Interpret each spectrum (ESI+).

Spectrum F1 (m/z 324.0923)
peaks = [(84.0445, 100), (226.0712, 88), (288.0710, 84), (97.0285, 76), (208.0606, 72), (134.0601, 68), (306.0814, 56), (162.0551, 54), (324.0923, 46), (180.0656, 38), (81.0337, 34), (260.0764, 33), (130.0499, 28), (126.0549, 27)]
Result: Main product ions: 288.0710 C11H14NO8+, 226.0712 C10H12NO5+, 84.0445 C4H6NO+. C11H18NO10+; most likely C11H17NO10 as [M+H]+. No structure assigned. Class: Carboxylic acids and derivatives. Eluted at 164 s.
Structure candidates for C11H17NO10 [M+H]+, most likely first: O=C(O)CCC(NC(=O)C1OC(O)C(O)C(O)C1O)C(=O)O (in silico): 12% | O=C(O)C(CCNC(=O)C1OC(O)C(O)C(O)C1O)C(=O)O: 6% | other: 82%

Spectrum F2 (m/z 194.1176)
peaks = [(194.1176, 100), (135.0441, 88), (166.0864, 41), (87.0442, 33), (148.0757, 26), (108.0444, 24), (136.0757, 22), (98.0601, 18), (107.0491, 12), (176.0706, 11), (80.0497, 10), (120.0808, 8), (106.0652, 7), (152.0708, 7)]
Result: C11H16NO2+; most likely C11H15NO2 as [M+H]+. No structure assigned. Eluted at 161 s.
Structure candidates, most likely first: isoproterenol, CC(C)NCC(O)c1ccc(O)c(O)c1 as [M+H-H2O]+: 5% | 2-phenyl-2-(propylamino)acetic acid, CCCNC(C(=O)O)c1ccccc1 as [M+H]+: 5% | 2-phenyl-2-(propan-2-ylamino)acetic acid, CC(C)NC(C(=O)O)c1ccccc1 as [M+H]+: 3% | other: 87%

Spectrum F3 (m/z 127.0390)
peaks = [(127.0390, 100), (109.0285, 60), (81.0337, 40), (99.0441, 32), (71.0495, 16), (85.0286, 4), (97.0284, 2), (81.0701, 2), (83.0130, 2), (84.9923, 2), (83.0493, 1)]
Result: Peaks explained: 109.0285 C6H5O2+, 99.0441 C5H7O2+, 85.0286 C4H5O2+, 83.0130 C4H3O2+, 81.0337 C5H5O+, 71.0495 C4H7O+. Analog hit: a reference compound | Cc1cc(O)c(C)o1 | [M+H]+ | delta +13.9793 | +O -H2. Ion C6H7O3+, neutral C6H6O3. Suggests CH2 oxidized to a carbonyl. The scaffold is a hypothesis. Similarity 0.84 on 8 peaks. Eluted at 167 s.

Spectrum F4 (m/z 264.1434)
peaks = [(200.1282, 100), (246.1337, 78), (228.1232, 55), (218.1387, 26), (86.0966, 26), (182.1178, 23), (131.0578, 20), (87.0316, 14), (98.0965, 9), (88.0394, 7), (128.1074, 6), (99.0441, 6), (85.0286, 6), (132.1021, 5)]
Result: Fragments: 246.1337 C11H20NO5+, 200.1282 C10H18NO3+. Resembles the [M+H]+ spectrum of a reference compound (CC(C)CC(NC(C=O)C(O)C(O)C(O)CO)C(=O)O, m/z 294.1547); the precursor differs by -CH2O. That gives C11H21NO6 ([M+H]+). The formula is firmer than the structure. Eluted at 152 s.

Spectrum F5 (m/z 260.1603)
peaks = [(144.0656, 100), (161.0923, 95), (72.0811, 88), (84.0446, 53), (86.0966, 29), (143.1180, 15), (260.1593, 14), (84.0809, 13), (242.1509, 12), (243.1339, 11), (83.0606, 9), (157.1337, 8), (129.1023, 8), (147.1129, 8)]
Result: Fragments: 161.0923 C6H13N2O3+, 144.0656 C6H10NO3+, 72.0811 C4H10N+. C11H22N3O4+; most likely C11H21N3O4 as [M+H]+. No structure assigned. Class: Carboxylic acids and derivatives. Eluted at 169 s.
Structure candidates for C11H21N3O4 [M+H]+, most likely first: COC(=O)C(CCC(N)=O)NC(=O)C(N)C(C)C (in silico): 14% | other: 86%

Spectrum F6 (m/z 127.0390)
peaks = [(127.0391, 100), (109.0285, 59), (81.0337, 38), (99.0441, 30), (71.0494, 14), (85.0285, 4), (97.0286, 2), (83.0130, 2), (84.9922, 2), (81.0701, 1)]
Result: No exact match. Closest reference: a known compound, Cc1cc(O)c(C)o1 ([M+H]+ 113.0597), shifted by +13.9793 (+O -H2). That gives C6H6O3 ([M+H]+). Suggests CH2 oxidized to a carbonyl. The scaffold is a hypothesis. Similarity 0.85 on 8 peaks. Eluted at 176 s.

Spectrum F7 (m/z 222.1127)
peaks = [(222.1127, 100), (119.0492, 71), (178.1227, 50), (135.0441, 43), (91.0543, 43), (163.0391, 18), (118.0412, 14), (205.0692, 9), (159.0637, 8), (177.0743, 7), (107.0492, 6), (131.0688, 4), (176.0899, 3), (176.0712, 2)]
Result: Fragments: 178.1227 C11H16NO+, 163.0391 C9H7O3+, 135.0441 C8H7O2+, 119.0492 C8H7O+, 107.0492 C7H7O+, 91.0543 C7H7+. Ion formula C12H16NO3+; adduct and structure open. Eluted at 161 s.

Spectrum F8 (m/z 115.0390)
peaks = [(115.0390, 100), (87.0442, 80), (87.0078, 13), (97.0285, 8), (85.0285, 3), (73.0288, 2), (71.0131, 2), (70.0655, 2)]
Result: Peaks explained: 97.0285 C5H5O2+, 87.0442 C4H7O2+, 87.0078 C3H3O3+. Ion formula C5H7O3+; adduct and structure open. Eluted at 165 s.

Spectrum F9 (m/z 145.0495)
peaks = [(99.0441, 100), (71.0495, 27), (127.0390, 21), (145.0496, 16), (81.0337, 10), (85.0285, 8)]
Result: Peaks explained: 127.0390 C6H7O3+, 99.0441 C5H7O2+, 71.0495 C4H7O+. Ion formula C6H9O4+; adduct and structure open. Eluted at 173 s.

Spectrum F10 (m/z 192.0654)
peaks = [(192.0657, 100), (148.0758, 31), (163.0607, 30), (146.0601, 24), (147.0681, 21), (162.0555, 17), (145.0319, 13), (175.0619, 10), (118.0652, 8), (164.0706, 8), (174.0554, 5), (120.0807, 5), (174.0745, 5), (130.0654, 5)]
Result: Fragments: 162.0555 C9H8NO2+, 148.0758 C9H10NO+, 146.0601 C9H8NO+. Ion formula C10H10NO3+; adduct and structure open. Possibly formed in the source. Eluted at 164 s.

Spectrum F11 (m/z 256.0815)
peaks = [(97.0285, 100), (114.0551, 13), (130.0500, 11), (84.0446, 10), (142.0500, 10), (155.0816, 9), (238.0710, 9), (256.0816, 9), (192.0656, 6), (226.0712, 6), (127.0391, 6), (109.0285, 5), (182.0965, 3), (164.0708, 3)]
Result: Fragment formulas: 130.0500 C5H8NO3+, 114.0551 C5H8NO2+, 97.0285 C5H5O2+, 84.0446 C4H6NO+. Ion formula C11H14NO6+; adduct and structure open. Class: Carboxylic acids and derivatives. Eluted at 171 s.

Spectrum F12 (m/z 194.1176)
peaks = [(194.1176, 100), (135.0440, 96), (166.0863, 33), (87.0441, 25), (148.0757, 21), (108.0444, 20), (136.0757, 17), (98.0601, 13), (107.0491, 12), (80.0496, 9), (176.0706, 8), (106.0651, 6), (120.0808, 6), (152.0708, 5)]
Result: Fragments: 166.0863 C9H12NO2+, 148.0757 C9H10NO+, 135.0440 C8H7O2+, 87.0441 C4H7O2+. C11H16NO2+; most likely C11H15NO2 as [M+H]+. No structure assigned. Eluted at 176 s.
Structure candidates, most likely first: isoproterenol, CC(C)NCC(O)c1ccc(O)c(O)c1 as [M+H-H2O]+: 5% | 2-phenyl-2-(propylamino)acetic acid, CCCNC(C(=O)O)c1ccccc1 as [M+H]+: 5% | 2-phenyl-2-(propan-2-ylamino)acetic acid, CC(C)NC(C(=O)O)c1ccccc1 as [M+H]+: 3% | other: 87%

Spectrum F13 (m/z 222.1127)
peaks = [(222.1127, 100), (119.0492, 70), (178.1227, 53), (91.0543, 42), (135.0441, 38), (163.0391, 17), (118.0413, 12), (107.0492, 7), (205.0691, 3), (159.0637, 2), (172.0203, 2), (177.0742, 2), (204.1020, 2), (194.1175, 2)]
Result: Assigned ions: 178.1227 C11H16NO+, 119.0492 C8H7O+, 91.0543 C7H7+. Ion formula C12H16NO3+; adduct and structure open. Eluted at 152 s.

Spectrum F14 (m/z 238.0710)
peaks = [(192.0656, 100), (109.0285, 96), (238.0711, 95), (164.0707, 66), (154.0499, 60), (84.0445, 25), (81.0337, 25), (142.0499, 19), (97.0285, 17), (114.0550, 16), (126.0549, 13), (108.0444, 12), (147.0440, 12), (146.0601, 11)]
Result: Assigned ions: 192.0656 C10H10NO3+, 164.0707 C9H10NO2+, 109.0285 C6H5O2+. Ion formula C11H12NO5+; adduct and structure open. Class: Carboxylic acids and derivatives. Eluted at 175 s.

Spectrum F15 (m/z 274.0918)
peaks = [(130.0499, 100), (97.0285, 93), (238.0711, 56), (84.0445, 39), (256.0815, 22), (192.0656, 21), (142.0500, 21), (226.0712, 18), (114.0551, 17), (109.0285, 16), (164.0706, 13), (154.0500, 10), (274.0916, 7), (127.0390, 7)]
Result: Assigned ions: 256.0815 C11H14NO6+, 238.0711 C11H12NO5+, 192.0656 C10H10NO3+, 130.0499 C5H8NO3+, 97.0285 C5H5O2+, 84.0445 C4H6NO+. Ion formula C11H16NO7+; adduct and structure open. Class: Carboxylic acids and derivatives. Eluted at 172 s.
Structure candidates for C11H17NO8 [M+H-H2O]+, most likely first: N-Fructosyl pyroglutamate, O=C(O)C1CCC(=O)N1CC1(O)OC(CO)C(O)C1O: 12% | O=C(O)C1CCC(=O)N1CC1(O)OCC(O)C(O)C1O: 7% | O=C(CN1C(=O)CCC1C(=O)O)C(O)C(O)C(O)CO: 4% | other: 77%

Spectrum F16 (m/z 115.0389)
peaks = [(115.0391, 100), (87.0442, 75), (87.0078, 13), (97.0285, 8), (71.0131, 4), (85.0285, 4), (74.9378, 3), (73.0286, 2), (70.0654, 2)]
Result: Main product ions: 97.0285 C5H5O2+, 87.0442 C4H7O2+, 87.0078 C3H3O3+, 71.0131 C3H3O2+. Ion formula C5H7O3+; adduct and structure open. Eluted at 155 s.

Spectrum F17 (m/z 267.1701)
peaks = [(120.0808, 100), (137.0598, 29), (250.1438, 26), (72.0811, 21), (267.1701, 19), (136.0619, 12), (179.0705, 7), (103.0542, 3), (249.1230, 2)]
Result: Fragment formulas: 250.1438 C14H20NO3+, 137.0598 C8H9O2+, 120.0808 C8H10N+, 72.0811 C4H10N+. C14H23N2O3+; most likely C14H22N2O3 as [M+H]+. No structure assigned. Class: Phenols. Eluted at 171 s.
Structure candidates for C14H22N2O3 [M+H]+, most likely first: COc1cc(CCC(=O)NCCCCN)ccc1O: 48% | COc1ccc(CCC(=O)NCCCCN)cc1O (in silico): 3% | other: 49%

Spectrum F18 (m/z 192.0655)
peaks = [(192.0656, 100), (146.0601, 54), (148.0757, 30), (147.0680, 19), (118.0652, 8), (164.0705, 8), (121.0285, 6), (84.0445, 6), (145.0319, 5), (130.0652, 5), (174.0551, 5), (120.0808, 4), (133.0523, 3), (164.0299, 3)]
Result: Main product ions: 164.0705 C9H10NO2+, 148.0757 C9H10NO+, 146.0601 C9H8NO+, 118.0652 C8H8N+. Ion formula C10H10NO3+; adduct and structure open. Possibly formed in the source. Eluted at 173 s.

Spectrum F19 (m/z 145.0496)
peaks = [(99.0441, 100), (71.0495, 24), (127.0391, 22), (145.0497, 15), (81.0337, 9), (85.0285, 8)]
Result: Assigned ions: 99.0441 C5H7O2+, 71.0495 C4H7O+. Ion formula C6H9O4+; adduct and structure open. Eluted at 163 s.

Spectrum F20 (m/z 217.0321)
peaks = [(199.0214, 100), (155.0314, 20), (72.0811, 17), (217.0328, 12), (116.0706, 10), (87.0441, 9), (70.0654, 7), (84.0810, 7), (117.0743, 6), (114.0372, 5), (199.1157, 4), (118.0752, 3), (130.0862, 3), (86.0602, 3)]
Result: Fragments: 199.0214 C6H8NaO6+, 155.0314 C5H8NaO4+, 87.0441 C4H7O2+. C6H10NaO7+; most likely C6H10O7 as [M+Na]+. No structure assigned. Eluted at 167 s.
Structure candidates for C6H10O7 [M+Na]+, most likely first: 2,3,4,5-tetrahydroxy-6-oxohexanoic acid, O=CC(O)C(O)C(O)C(O)C(=O)O: 32% | Glucuronic acid, O=C(O)C1OC(O)C(O)C(O)C1O: 7% | beta-fructuronic acid, O=C(O)C1OC(O)(CO)C(O)C1O: 4% | other: 57%

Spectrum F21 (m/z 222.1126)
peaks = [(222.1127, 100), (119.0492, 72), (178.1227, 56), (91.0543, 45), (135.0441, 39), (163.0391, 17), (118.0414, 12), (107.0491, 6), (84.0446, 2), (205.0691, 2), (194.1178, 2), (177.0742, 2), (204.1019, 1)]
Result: Main product ions: 178.1227 C11H16NO+, 119.0492 C8H7O+. Ion formula C12H16NO3+; adduct and structure open. Eluted at 170 s.

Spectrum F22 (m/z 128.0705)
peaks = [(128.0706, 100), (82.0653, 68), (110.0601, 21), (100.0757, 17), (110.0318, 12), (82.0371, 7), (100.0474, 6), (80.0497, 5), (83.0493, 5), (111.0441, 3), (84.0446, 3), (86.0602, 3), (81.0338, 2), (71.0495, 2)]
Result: Fragments: 110.0601 C6H8NO+, 100.0757 C5H10NO+, 82.0653 C5H8N+, 80.0497 C5H6N+. Ion formula C6H10NO2+; adduct and structure open. Possibly formed in the source. Eluted at 153 s.

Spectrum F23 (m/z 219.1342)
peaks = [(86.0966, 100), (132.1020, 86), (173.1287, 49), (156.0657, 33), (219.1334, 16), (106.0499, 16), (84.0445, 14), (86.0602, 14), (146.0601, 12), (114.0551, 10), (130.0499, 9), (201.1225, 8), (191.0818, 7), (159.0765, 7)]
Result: Main product ions: 173.1287 C8H17N2O2+, 132.1020 C6H14NO2+, 86.0966 C5H12N+. C9H19N2O4+; most likely C9H18N2O4 as [M+H]+. No structure assigned. Class: Carboxylic acids and derivatives. Eluted at 165 s.

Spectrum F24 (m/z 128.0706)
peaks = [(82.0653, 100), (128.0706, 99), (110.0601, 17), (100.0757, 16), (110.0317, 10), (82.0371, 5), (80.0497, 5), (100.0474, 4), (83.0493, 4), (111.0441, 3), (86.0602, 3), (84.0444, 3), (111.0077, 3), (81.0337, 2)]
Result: Fragment formulas: 110.0601 C6H8NO+, 100.0757 C5H10NO+, 83.0493 C5H7O+, 82.0653 C5H8N+, 80.0497 C5H6N+. Ion formula C6H10NO2+; adduct and structure open. Eluted at 173 s.

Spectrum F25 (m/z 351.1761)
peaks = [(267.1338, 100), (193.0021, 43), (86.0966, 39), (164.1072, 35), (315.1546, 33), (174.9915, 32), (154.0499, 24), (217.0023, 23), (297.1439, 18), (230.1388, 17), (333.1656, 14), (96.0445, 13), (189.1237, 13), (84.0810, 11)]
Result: Fragments: 267.1338 C13H19N2O4+, 86.0966 C5H12N+. C14H27N2O8+; most likely C14H26N2O8 as [M+H]+. No structure assigned. Class: Carboxylic acids and derivatives. Eluted at 155 s.

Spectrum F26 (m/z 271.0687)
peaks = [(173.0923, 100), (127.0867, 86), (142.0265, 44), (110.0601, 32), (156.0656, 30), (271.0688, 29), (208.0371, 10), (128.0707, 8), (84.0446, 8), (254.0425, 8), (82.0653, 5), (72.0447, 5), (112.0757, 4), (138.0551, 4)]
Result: Main product ions: 173.0923 C7H13N2O3+, 128.0707 C6H10NO2+, 127.0867 C6H11N2O+, 110.0601 C6H8NO+. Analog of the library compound (O=C(O)CCC(NCCOP(=O)(O)O)C(=O)O); mass difference -0.9840, +HN -O. Formula C7H15N2O7P, [M+H]+. The scaffold is a hypothesis. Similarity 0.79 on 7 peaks. Eluted at 177 s.

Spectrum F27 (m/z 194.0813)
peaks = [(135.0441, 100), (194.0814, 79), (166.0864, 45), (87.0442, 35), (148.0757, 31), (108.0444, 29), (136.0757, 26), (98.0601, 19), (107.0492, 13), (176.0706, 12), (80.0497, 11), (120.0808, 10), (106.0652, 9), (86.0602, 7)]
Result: Fragments: 166.0864 C9H12NO2+, 148.0757 C9H10NO+, 136.0757 C8H10NO+, 135.0441 C8H7O2+, 108.0444 C6H6NO+, 87.0442 C4H7O2+. Ion formula C10H12NO3+; adduct and structure open. Eluted at 153 s.

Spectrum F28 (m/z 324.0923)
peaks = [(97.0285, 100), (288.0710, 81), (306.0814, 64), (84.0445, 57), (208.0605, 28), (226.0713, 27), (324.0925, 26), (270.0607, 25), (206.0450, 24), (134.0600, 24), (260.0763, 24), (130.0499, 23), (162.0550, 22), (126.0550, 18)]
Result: Assigned ions: 306.0814 C11H16NO9+, 288.0710 C11H14NO8+, 97.0285 C5H5O2+, 84.0445 C4H6NO+. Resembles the [M+H]+ spectrum of a known compound (O=CC(NC(CCC(=O)O)C(=O)O)C(O)C(O)C(O)CO, m/z 310.1133); the precursor differs by +O -H2. That gives C11H17NO10 ([M+H]+). The formula is firmer than the structure. Eluted at 173 s.

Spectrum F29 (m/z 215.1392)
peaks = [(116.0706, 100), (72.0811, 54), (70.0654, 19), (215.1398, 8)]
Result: Marker ions: 72.0811 valine immonium, 70.0654 pyrrolinium (proline/pyrrolidine immonium). [M+H]+, C10H18N2O3, N1(C(=O)C(N)C(C)C)CCCC1C(=O)O, Valylproline [level 2]. Class: Organic acids and derivatives > Carboxylic acids and derivatives. Eluted at 165 s.

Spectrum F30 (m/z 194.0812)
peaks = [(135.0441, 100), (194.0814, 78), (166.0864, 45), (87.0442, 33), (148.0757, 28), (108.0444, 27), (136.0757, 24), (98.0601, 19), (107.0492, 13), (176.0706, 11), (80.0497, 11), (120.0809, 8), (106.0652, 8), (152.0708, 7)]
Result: Assigned ions: 166.0864 C9H12NO2+, 135.0441 C8H7O2+, 87.0442 C4H7O2+. Ion formula C10H12NO3+; adduct and structure open. Eluted at 163 s.

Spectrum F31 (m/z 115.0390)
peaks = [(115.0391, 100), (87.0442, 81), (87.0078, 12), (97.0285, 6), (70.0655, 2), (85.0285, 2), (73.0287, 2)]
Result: Ion formula C5H7O3+; adduct and structure open. Eluted at 174 s.

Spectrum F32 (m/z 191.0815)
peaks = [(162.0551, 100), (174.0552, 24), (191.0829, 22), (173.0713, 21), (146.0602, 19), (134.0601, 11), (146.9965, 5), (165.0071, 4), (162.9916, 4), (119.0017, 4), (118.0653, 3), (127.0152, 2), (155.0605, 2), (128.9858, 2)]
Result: Main product ions: 174.0552 C10H8NO2+, 162.0551 C9H8NO2+. Ion formula C10H11N2O2+; adduct and structure open. Eluted at 153 s.

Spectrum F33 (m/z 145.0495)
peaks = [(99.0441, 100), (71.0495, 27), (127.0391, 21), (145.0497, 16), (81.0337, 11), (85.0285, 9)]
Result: Fragments: 99.0441 C5H7O2+, 71.0495 C4H7O+. Ion formula C6H9O4+; adduct and structure open. Eluted at 154 s.

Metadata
Source: Solanum lycopersicum
Mass spectrometer: Q Exactive
Preparation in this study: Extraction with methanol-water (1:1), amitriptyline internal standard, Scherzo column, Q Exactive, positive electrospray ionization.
Extract: methanol-water (1:1)
Method: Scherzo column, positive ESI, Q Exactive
Material: Endocarp
Study: Tomato Endophyte Positive Mode
Tags: Tomato, Endophyte
Accession: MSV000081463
